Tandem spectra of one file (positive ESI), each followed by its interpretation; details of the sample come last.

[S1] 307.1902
(81.0701,220) "C6H9+"; (95.0855,229) "C7H11+"; (119.0854,258) "C9H11+"; (121.1013,228); (133.1014,212) "C10H13+"; (159.1171,269) "C12H15+"; (173.1324,238); (187.1124,226) "C13H15O+"; (201.1276,215) "C14H17O+"; (229.1581,240) "C16H21O+"; (257.1531,209); (261.1849,278) "C17H25O2+"; (289.1801,459) "C18H25O3+"; (307.1903,1000) "precursor"
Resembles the [M+H]+ spectrum of Damsin (C=C1C(=O)OC2C1CCC(C)C1CCC(=O)C12C, m/z 249.1485); the precursor differs by +C3H6O. (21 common, 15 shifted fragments) Formula C18H26O4, [M+H]+. The link is tentative. Elutes at 560 s.

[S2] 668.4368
(85.0652,52) "C5H9O+"; (88.0394,259) "C3H6NO2+"; (93.0698,70) "C7H9+"; (95.0856,63) "C7H11+"; (107.0856,83) "C8H11+"; (111.0808,98) "C7H11O+"; (119.0856,91) "C9H11+"; (121.1014,93); (155.1068,99) "C9H15O2+"; (175.1483,65) "C13H19+"; (280.1907,57) "C16H26NO3+"; (298.2013,97) "C16H28NO4+"; (650.4304,122); (668.4380,1000) "precursor"
Ion formula C36H62NO10+; adduct and structure open. Estimated probability 0.99. Elutes at 504 s.

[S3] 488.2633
(81.0701,106) "C6H9+"; (93.0698,46) "C7H9+"; (95.0855,140) "C7H11+"; (109.1012,69) "C8H13+"; (123.1170,95) "C9H15+"; (137.1325,102) "C10H17+"; (334.1294,65) "C17H20NO6+"; (346.1284,87) "C18H20NO6+"; (352.1391,98) "C17H22NO7+"; (364.1389,165) "C18H22NO7+"; (406.1866,56) "C21H28NO7+"; (456.2359,78); (470.2536,175) "C27H36NO6+"; (488.2649,1000) "precursor"
Ion formula C27H38NO7+; adduct and structure open. Estimated probability 0.99. Elutes at 629 s.

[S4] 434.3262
(112.1120,1000) "C7H14N+"; (416.3161,241) "C26H42NO3+"; (434.3267,598) "precursor"
Ion formula C26H44NO4+; adduct and structure open. Estimated probability 1.00. Elutes at 602 s.

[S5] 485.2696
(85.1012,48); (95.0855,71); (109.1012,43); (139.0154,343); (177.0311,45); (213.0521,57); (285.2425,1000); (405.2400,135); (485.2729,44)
Unassigned. Elutes at 583 s.

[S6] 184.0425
(77.0390,66) "C6H5+"; (95.0491,913) "C6H7O+"; (105.0447,111); (106.0367,48); (141.0005,1000) "C6H5O2S+"; (142.0499,100); (184.0426,113) "precursor"
Ion formula C8H10NO2S+; adduct and structure open. Likely class: Benzene and substituted derivatives. Estimated probability 1.00. Elutes at 585 s.

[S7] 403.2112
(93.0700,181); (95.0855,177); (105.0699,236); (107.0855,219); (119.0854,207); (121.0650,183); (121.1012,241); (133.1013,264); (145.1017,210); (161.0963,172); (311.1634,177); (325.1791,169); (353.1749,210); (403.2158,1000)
No annotation. Elutes at 556 s.

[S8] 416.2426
(81.0700,213) "C6H9+"; (95.0855,291) "C7H11+"; (109.1012,195) "C8H13+"; (121.1012,201); (135.1169,136) "C10H15+"; (137.1323,218) "C10H17+"; (191.1795,444) "C14H23+"; (262.1080,183) "C14H16NO4+"; (274.1075,216) "C15H16NO4+"; (316.1542,148) "C18H22NO4+"; (354.2425,273) "C23H32NO2+"; (380.2215,200) "C24H30NO3+"; (398.2328,1000) "C24H32NO4+"; (416.2450,859) "precursor"
Ion formula C24H34NO5+; adduct and structure open. Estimated probability 0.99. Elutes at 619 s.

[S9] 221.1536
(95.0854,27) "C7H11+"; (105.0699,36) "C8H9+"; (119.0856,70) "C9H11+"; (121.1011,34); (133.1012,128) "C10H13+"; (145.1012,30) "C11H13+"; (147.1168,32) "C11H15+"; (151.0753,80) "C9H11O2+"; (161.1325,373) "C12H17+"; (163.1117,31) "C11H15O+"; (175.1482,34) "C13H19+"; (179.1430,44); (203.1429,29) "C14H19O+"; (221.1537,1000) "precursor"
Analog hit: Walleminone | C=C1CC(O)C(O)C(C)C(=O)CC2C1CC2(C)C | [M+H-H2O]+ | delta -14.0157 | -CH2. (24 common, 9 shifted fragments) Ion formula C14H21O2+. The formula is firmer than the structure. Elutes at 578 s.

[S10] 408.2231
(111.0441,186) "C6H7O2+"; (115.0754,120) "C6H11O2+"; (129.0547,95) "C6H9O3+"; (143.0703,109) "C7H11O3+"; (155.0704,236) "C8H11O3+"; (161.0810,142) "C7H13O4+"; (187.0965,1000) "C9H15O4+"; (209.1329,64) "C16H17+"; (211.1482,47) "C16H19+"; (217.1067,44) "C10H17O5+"; (223.1489,47) "C17H19+"; (225.1639,192) "C17H21+"; (237.1639,70); (249.1334,58) "C11H21O6+"
C18H34NO9+; most likely C18H30O9 as [M+NH4]+. No structure assigned. Estimated probability 0.95. Elutes at 511 s.
Structure candidates for C18H30O9 [M+NH4]+, most likely first: COC(=O)CCCCC(=O)OCCOCCOC(=O)CCCCC(=O)OC (in silico): 16% | CCCC(C(=O)OC)C(=O)OCCOCCOC(=O)C(CCC)C(=O)OC: 5% | COC(=O)C(C(=O)OCCOCCOC(=O)C(C(=O)OC)C(C)C)C(C)C: 5% | not listed: 74%

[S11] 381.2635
(79.0544,254) "C6H7+"; (81.0701,794) "C6H9+"; (91.0543,436) "C7H7+"; (93.0699,250) "C7H9+"; (95.0855,370) "C7H11+"; (97.0648,147) "C6H9O+"; (105.0699,713) "C8H9+"; (107.0856,189) "C8H11+"; (115.0753,114) "C6H11O2+"; (119.0856,466) "C9H11+"; (121.1012,328); (143.0704,135) "C7H11O3+"; (145.1013,98) "C11H13+"; (147.1169,1000) "C11H15+"
C22H37O5+; most likely C22H36O5 as [M+H]+. No structure assigned. Estimated probability 0.78. Elutes at 580 s.

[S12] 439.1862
(243.1133,102) "C14H15N2O2+"; (305.1288,144) "C19H17N2O2+"; (311.1387,125) "C18H19N2O3+"; (323.1392,730) "C19H19N2O3+"; (337.1548,165) "C20H21N2O3+"; (347.1398,90) "C21H19N2O3+"; (361.1551,278) "C22H21N2O3+"; (365.1497,1000) "C21H21N2O4+"; (379.1660,59) "C22H23N2O4+"; (389.1493,78) "C23H21N2O4+"; (397.1761,351) "C22H25N2O5+"; (407.1606,136) "C23H23N2O5+"; (421.1750,153) "C24H25N2O5+"; (439.1857,232) "precursor"
C24H27N2O6+; most likely C24H26N2O6 as [M+H]+. No structure assigned. Estimated probability 0.88. Elutes at 509 s.

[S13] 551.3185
(151.0732,10) "C7H12NaO2+"; (195.0992,56) "C9H16NaO3+"; (253.1045,31) "C11H18NaO5+"; (277.1770,15) "C15H26NaO3+"; (303.1931,29) "C17H28NaO3+"; (321.2035,179) "C17H30NaO4+"; (335.1827,89) "C17H28NaO5+"; (407.2041,26) "C20H32NaO7+"; (425.2144,108) "C20H34NaO8+"; (443.2763,20) "C25H40NaO5+"; (447.2342,15) "C23H36NaO7+"; (461.2872,91) "C25H42NaO6+"; (533.3072,34) "C28H46NaO8+"; (551.3168,1000) "precursor"
C28H48NaO9+; most likely C28H48O9 as [M+Na]+. No structure assigned. Estimated probability 0.98. Elutes at 613 s.

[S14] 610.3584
(81.0701,323) "C6H9+"; (85.0285,393) "C4H5O2+"; (93.0700,366) "C7H9+"; (95.0855,299) "C7H11+"; (109.1011,331) "C8H13+"; (113.0233,433) "C5H5O3+"; (119.0855,324) "C9H11+"; (121.1011,365); (131.0340,319) "C5H7O4+"; (131.0854,375) "C10H11+"; (145.1012,314) "C11H13+"; (155.0339,1000) "C7H7O4+"; (173.0446,673) "C7H9O5+"; (456.2824,392)
C32H52NO10+; most likely C32H48O10 as [M+NH4]+. No structure assigned. Estimated probability 0.98. Elutes at 634 s.

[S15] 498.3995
(81.0702,59) "C6H9+"; (83.0856,58) "C6H11+"; (85.1013,208) "C6H13+"; (89.0598,1000) "C4H9O2+"; (95.0855,68) "C7H11+"; (97.1012,57) "C7H13+"; (107.0856,62) "C8H11+"; (109.1014,62) "C8H13+"; (117.0909,49) "C6H13O2+"; (133.0859,549) "C6H13O3+"; (177.1123,183) "C8H17O4+"; (243.2315,72) "C15H31O2+"; (327.2020,74) "C14H31O8+"; (481.3731,162) "C25H53O8+"
C25H56NO8+; most likely C25H52O8 as [M+NH4]+. No structure assigned. Likely class: Organooxygen compounds. Estimated probability 0.96. Elutes at 639 s.
Structure candidates for C25H52O8 [M+NH4]+, most likely first: CCCCCCCCCCCOCCOCCOCCOCCOCCOCCOCCO: 37% | not listed: 63%

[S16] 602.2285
(93.0700,42) "C7H9+"; (94.0652,44) "C6H8N+"; (136.1122,1000) "C9H14N+"; (210.1490,851) "C12H20NO2+"; (602.2253,238) "precursor"
The ion is best explained as C23H40NO17+. Elutes at 503 s.

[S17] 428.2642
(95.0855,78) "C7H11+"; (121.1009,76); (125.0597,140) "C7H9O2+"; (143.0705,84) "C7H11O3+"; (163.1115,200) "C11H15O+"; (181.1222,1000) "C11H17O2+"; (269.1537,84); (283.1695,89) "C19H23O2+"; (329.1740,143) "C20H25O4+"; (333.1707,80); (343.1916,73); (347.1855,89) "C20H27O5+"; (361.2020,167) "C21H29O5+"; (396.2886,76)
C22H38NO7+; most likely C22H34O7 as [M+NH4]+. No structure assigned. Estimated probability 0.97. Elutes at 558 s.

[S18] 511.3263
(81.0699,224) "C6H9+"; (83.0491,163) "C5H7O+"; (93.0699,155) "C7H9+"; (95.0492,252) "C6H7O+"; (95.0854,211) "C7H11+"; (105.0698,174) "C8H9+"; (107.0854,257) "C8H11+"; (109.0647,178) "C7H9O+"; (109.1012,1000) "C8H13+"; (121.1011,157); (123.1166,160) "C9H15+"; (169.0859,163) "C9H13O3+"; (193.1586,158) "C13H21O+"; (314.2768,344)
C28H47O8+; most likely C28H46O8 as [M+H]+. No structure assigned. Estimated probability 0.91. Elutes at 639 s.

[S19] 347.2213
(95.0856,496) "C7H11+"; (107.0854,601) "C8H11+"; (121.1010,580); (145.1010,556) "C11H13+"; (157.1015,483) "C12H13+"; (159.1167,506) "C12H15+"; (171.1161,450) "C13H15+"; (269.1898,416) "C19H25O+"; (273.1853,411) "C18H25O2+"; (287.2005,479) "C19H27O2+"; (297.1849,644) "C20H25O2+"; (315.1960,798) "C20H27O3+"; (329.2108,596) "C21H29O3+"; (347.2216,1000) "precursor"
Ion formula C21H31O4+; adduct and structure open. Estimated probability 1.00. Elutes at 617 s.

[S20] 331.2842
(81.0700,609) "C6H9+"; (83.0855,352) "C6H11+"; (85.1013,392) "C6H13+"; (93.0699,235) "C7H9+"; (95.0855,721) "C7H11+"; (97.1014,234) "C7H13+"; (107.0855,232) "C8H11+"; (109.1011,446) "C8H13+"; (123.1167,1000) "C9H15+"; (133.1013,284) "C10H13+"; (255.2513,424); (299.2010,317); (313.2167,259); (313.2737,681) "C19H37O3+"
C19H39O4+; most likely C19H38O4 as [M+H]+. No structure assigned. Estimated probability 1.00. Elutes at 638 s.

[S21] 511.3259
(81.0701,175) "C6H9+"; (83.0493,132) "C5H7O+"; (93.0698,145) "C7H9+"; (95.0491,232) "C6H7O+"; (107.0855,186) "C8H11+"; (109.0648,159) "C7H9O+"; (109.1012,1000) "C8H13+"; (121.1011,108); (137.0597,113) "C8H9O2+"; (141.0910,123) "C8H13O2+"; (151.1117,102) "C10H15O+"; (159.1169,122) "C12H15+"; (169.0862,164) "C9H13O3+"; (193.1587,151) "C13H21O+"
C28H47O8+; most likely C28H46O8 as [M+H]+. No structure assigned. Estimated probability 0.93. Elutes at 616 s.

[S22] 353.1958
(93.0698,214) "C7H9+"; (95.0490,345) "C6H7O+"; (95.0855,214) "C7H11+"; (107.0857,253) "C8H11+"; (135.0799,239) "C9H11O+"; (155.0706,271) "C8H11O3+"; (173.0960,215) "C12H13O+"; (173.1325,216) "C13H17+"; (243.1379,245) "C16H19O2+"; (257.1539,485) "C17H21O2+"; (275.1652,282) "C17H23O3+"; (285.1485,1000) "C18H21O3+"; (303.1588,298) "C18H23O4+"; (335.1856,239) "C19H27O5+"
C19H29O6+; most likely C19H28O6 as [M+H]+. No structure assigned. Estimated probability 0.76. Elutes at 547 s.

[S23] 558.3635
(95.0855,172) "C7H11+"; (107.0856,238) "C8H11+"; (119.0855,177) "C9H11+"; (131.0857,179) "C10H11+"; (159.1169,186) "C12H15+"; (405.2451,265); (409.2742,188) "C27H37O3+"; (423.2530,663); (437.2693,431); (441.2679,248); (455.2794,934) "C28H39O5+"; (473.2899,1000) "C28H41O6+"; (491.3000,591) "C28H43O7+"; (505.3162,177) "C29H45O7+"
C29H52NO9+; most likely C29H48O9 as [M+NH4]+. No structure assigned. Estimated probability 0.95. Elutes at 580 s.

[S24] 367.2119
(81.0701,96) "C6H9+"; (93.0699,216) "C7H9+"; (95.0492,162) "C6H7O+"; (95.0854,147) "C7H11+"; (97.0650,156) "C6H9O+"; (109.0650,136) "C7H9O+"; (111.0805,392) "C7H11O+"; (119.0856,101) "C9H11+"; (121.0646,133) "C8H9O+"; (139.0754,1000) "C8H11O2+"; (145.1014,110) "C11H13+"; (171.1018,836) "C9H15O3+"; (243.1382,110); (271.1697,100) "C18H23O2+"
Ion formula C20H31O6+; adduct and structure open. Estimated probability 1.00. Elutes at 523 s.

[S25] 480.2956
(84.0445,202) "C4H6NO+"; (87.0441,124) "C4H7O2+"; (93.0701,116) "C7H9+"; (95.0491,145) "C6H7O+"; (101.0601,134) "C5H9O2+"; (116.0710,363) "C5H10NO2+"; (145.1008,115) "C11H13+"; (155.0703,344) "C8H11O3+"; (161.0961,119) "C11H13O+"; (171.1170,147) "C13H15+"; (413.1942,113); (445.2233,208); (462.2841,819) "C26H40NO6+"; (480.2959,1000) "precursor"
Ion formula C26H42NO7+; adduct and structure open. Estimated probability 0.97. Elutes at 512 s.

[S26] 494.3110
(84.0443,153) "C4H6NO+"; (95.0492,89) "C6H7O+"; (105.0701,92) "C8H9+"; (116.0706,296) "C5H10NO2+"; (119.0854,92) "C9H11+"; (121.1013,90); (133.1013,127) "C10H13+"; (147.1170,87) "C11H15+"; (156.1019,89) "C8H14NO2+"; (159.1171,88) "C12H15+"; (248.1639,99) "C15H22NO2+"; (459.2350,113); (476.3012,914) "C27H42NO6+"; (494.3107,1000) "precursor"
Ion formula C27H44NO7+; adduct and structure open. Estimated probability 1.00. Elutes at 565 s.

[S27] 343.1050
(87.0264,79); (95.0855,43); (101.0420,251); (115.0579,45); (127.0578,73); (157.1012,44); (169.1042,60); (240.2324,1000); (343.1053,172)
No annotation. Elutes at 518 s.

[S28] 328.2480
(81.0700,48) "C6H9+"; (123.1167,170) "C9H15+"; (125.0961,284) "C8H13O+"; (141.1273,1000) "C9H17O+"; (153.0909,54) "C9H13O2+"; (171.1015,75) "C9H15O3+"
Ion formula C18H34NO4+; adduct and structure open. Estimated probability 1.00. Elutes at 614 s.

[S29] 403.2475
(93.0700,184) "C7H9+"; (95.0856,745) "C7H11+"; (105.0699,260) "C8H9+"; (107.0856,286) "C8H11+"; (109.1014,236) "C8H13+"; (119.0856,244) "C9H11+"; (121.1013,181); (133.1012,1000) "C10H13+"; (137.0962,298) "C9H13O+"; (151.0755,192) "C9H11O2+"; (161.1325,507) "C12H17+"; (169.0861,433) "C9H13O3+"; (195.1017,234) "C11H15O3+"; (403.2513,313) "precursor"
Ion formula C24H35O5+; adduct and structure open. Estimated probability 1.00. Elutes at 631 s.

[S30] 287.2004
(121.1012,68); (133.1010,83) "C10H13+"; (157.1011,75) "C12H13+"; (159.1171,69) "C12H15+"; (165.1275,84) "C11H17O+"; (171.1167,77) "C13H15+"; (185.1322,81) "C14H17+"; (213.1640,60) "C16H21+"; (227.1434,72) "C16H19O+"; (227.1786,60) "C17H23+"; (255.1747,171) "C18H23O+"; (257.1901,102) "C18H25O+"; (269.1537,78); (287.2000,1000) "precursor"
Ion formula C19H27O2+; adduct and structure open. Estimated probability 1.00. Elutes at 590 s.

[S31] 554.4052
(95.0854,106) "C7H11+"; (102.0550,53) "C4H8NO2+"; (107.0856,73) "C8H11+"; (131.0853,52) "C10H11+"; (133.1005,57) "C10H13+"; (156.1018,103) "C8H14NO2+"; (238.1809,89) "C14H24NO2+"; (312.2171,120) "C17H30NO4+"; (444.3469,99) "C28H46NO3+"; (462.3572,87) "C28H48NO4+"; (500.3721,59) "C31H50NO4+"; (518.3856,174) "C31H52NO5+"; (536.3937,197) "C31H54NO6+"; (554.4053,1000) "precursor"
C31H56NO7+; most likely C31H55NO7 as [M+H]+. No structure assigned. Estimated probability 0.86. Elutes at 511 s.

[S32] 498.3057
(81.0701,150) "C6H9+"; (107.0858,141) "C8H11+"; (109.1010,198) "C8H13+"; (119.0857,146) "C9H11+"; (133.1013,136) "C10H13+"; (349.2161,148) "C24H29O2+"; (367.2267,179) "C24H31O3+"; (395.2219,266) "C25H31O4+"; (399.2549,203); (403.2495,171); (413.2353,364); (427.2493,515); (445.2586,1000) "C26H37O6+"; (463.2719,541)
C26H44NO8+; most likely C26H40O8 as [M+NH4]+. No structure assigned. Estimated probability 0.98. Elutes at 582 s.

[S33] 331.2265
(81.0701,573) "C6H9+"; (88.0757,535); (93.0698,452) "C7H9+"; (95.0854,512) "C7H11+"; (105.0699,443) "C8H9+"; (107.0852,787) "C8H11+"; (109.1011,405) "C8H13+"; (119.0855,543) "C9H11+"; (159.1170,401) "C12H15+"; (271.1693,858) "C18H23O2+"; (299.1647,492); (313.2162,393) "C21H29O2+"; (313.3295,683); (331.2268,1000) "precursor"
Ion formula C21H31O3+; adduct and structure open. Estimated probability 0.99. Elutes at 623 s.

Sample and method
Source given for the study: environmental samples
Mass spectrometer: Q Exactive
Preparation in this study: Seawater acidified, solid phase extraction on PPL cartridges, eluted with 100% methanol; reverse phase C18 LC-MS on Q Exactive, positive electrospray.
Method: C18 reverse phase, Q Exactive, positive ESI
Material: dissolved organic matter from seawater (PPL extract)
Extract: solid phase extraction (PPL), methanol
Project: Lab ETNP 2017 and 2018
Keywords: DOM, marine metabolomes
